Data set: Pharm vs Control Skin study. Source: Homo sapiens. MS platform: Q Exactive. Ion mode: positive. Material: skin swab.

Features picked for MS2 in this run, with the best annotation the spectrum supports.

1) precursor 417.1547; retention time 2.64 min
Major (> 25 %): 167.070 [C9H11O3+]. Minor (≤ 25 %): 145.065, 173.060 [C11H9O2+], 181.050 [C9H9O4+], 205.086 [C12H13O3+], 233.082 [C13H13O4+], 235.097 [C13H15O4+], 387.143, 417.155 [C22H25O8+ precursor].
-> The ion is C22H25O8+. Confidence 0.99.
Possible structures for C22H26O9 [M+H-H2O]+ (probability): Ciwujiatone, COc1cc(C(=O)C2COC(c3cc(OC)c(O)c(OC)c3)C2CO)cc(OC)c1O 34%; none of these 66%

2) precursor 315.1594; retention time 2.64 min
Major (> 25 %): 211.075 [C14H11O2+], 225.091 [C15H13O2+ loss of C4H10O2], 279.138 [C19H19O2+ loss of 2 H2O]. Minor (≤ 25 %): 107.049 [C7H7O+], 117.070, 123.044 [C7H7O2+], 131.049 [C9H7O+], 132.057, 133.065, 149.060 [C9H9O2+], 153.018 [C7H5O4+], 161.096 [C11H13O+], 199.076 [C13H11O2+], 213.091, 223.076, 237.091 [C16H13O2+ loss of C3H10O2], 241.086 [C15H13O3+ loss of C4H10O], 253.123, 297.149 [C19H21O3+ loss of H2O].
-> The ion is C19H23O4+. Confidence 1.00.

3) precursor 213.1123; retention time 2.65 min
Major (> 25 %): 79.055 [C6H7+], 81.070 [C6H9+], 93.070 [C7H9+], 107.049 [C7H7O+], 107.086 [C8H11+], 111.081 [C7H11O+], 121.101 [C9H13+ loss of C2H4O4], 125.060 [C7H9O2+ loss of C4H8O2], 125.096 [C8H13O+ loss of C3H4O3], 127.075 [C7H11O2+ loss of C4H6O2], 131.086 [C10H11+ loss of CH6O4], 135.080 [C9H11O+ loss of C2H6O3], 149.096 [C10H13O+ loss of CH2O2 + H2O], 151.039 [C8H7O3+ loss of C3H10O], 153.091 [C9H13O2+ loss of C2H4O2], 163.076 [C10H11O2+ loss of CH6O2], 167.070 [C9H11O3+ loss of C2H6O], 167.107 [C10H15O2+ loss of CH2O2], 195.102 [C11H15O3+ loss of H2O]. Minor (≤ 25 %): 67.055 [C5H7+], 109.065 [C7H9O+], 135.044 [C8H7O2+ loss of C3H10O2], 135.117 [C10H15+ loss of CH2O4], 139.075 [C8H11O2+ loss of C3H6O2], 153.127, 163.039, 169.086 [C9H13O3+ loss of C2H4O], 177.091 [C11H13O2+ loss of 2 H2O].
-> Ion C11H17O4+, likely [M+H]+ of C11H16O4; structure open. Confidence 0.85.

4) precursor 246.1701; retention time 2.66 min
Major (> 25 %): 125.060 [C7H9O2+], 193.122 [C12H17O2+ loss of 2 H2O + NH3], 211.133 [C12H19O3+ loss of H2O + NH3]. Minor (≤ 25 %): 71.049 [C4H7O+], 81.070, 95.086 [C7H11+], 121.065, 123.080, 147.117 [C11H15+ loss of CH9NO4], 165.128 [C11H17O+ loss of CH7NO3], 175.112 [C12H15O+ loss of H9NO3], 183.138 [C11H19O2+ loss of CH5NO2], 246.170 [C12H24NO4+ precursor].
-> The ion is C12H24NO4+. Confidence 1.00.

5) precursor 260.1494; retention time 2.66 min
Major (> 25 %): 179.107 [C11H15O2+ loss of CH7NO3], 183.102 [C10H15O3+ loss of C2H7NO2], 207.102 [C12H15O3+ loss of 2 H2O + NH3], 243.123 [C12H19O5+ loss of NH3]. Minor (≤ 25 %): 85.029, 93.070, 95.086, 99.044 [C5H7O2+], 101.060 [C5H9O2+], 119.086 [C9H11+], 123.044, 123.081, 129.055 [C6H9O3+], 137.096 [C9H13O+], 141.091, 147.080 [C10H11O+], 149.096 [C10H13O+], 151.112 [C10H15O+], 161.096 [C11H13O+ loss of CH9NO4], 165.091 [C10H13O2+ loss of C2H9NO3], 167.107 [C10H15O2+ loss of C2H7NO3], 189.091 [C12H13O2+ loss of H9NO3], 207.136, 225.112 [C12H17O4+ loss of H2O + NH3], 225.148.
-> Ion C12H22NO5+, likely [M+NH4]+ of C12H18O5; structure open. Confidence 0.98.
Possible structures for C12H18O5 [M+NH4]+ (probability): O=C(O)CC1CCC2OC3CC2(CCC3O)O1 9%; 8-hydroxy-2,7-dimethyldeca-2,4-dienedioic acid, CC(=CC=CCC(C)C(O)CC(=O)O)C(=O)O 4%; none of these 87%
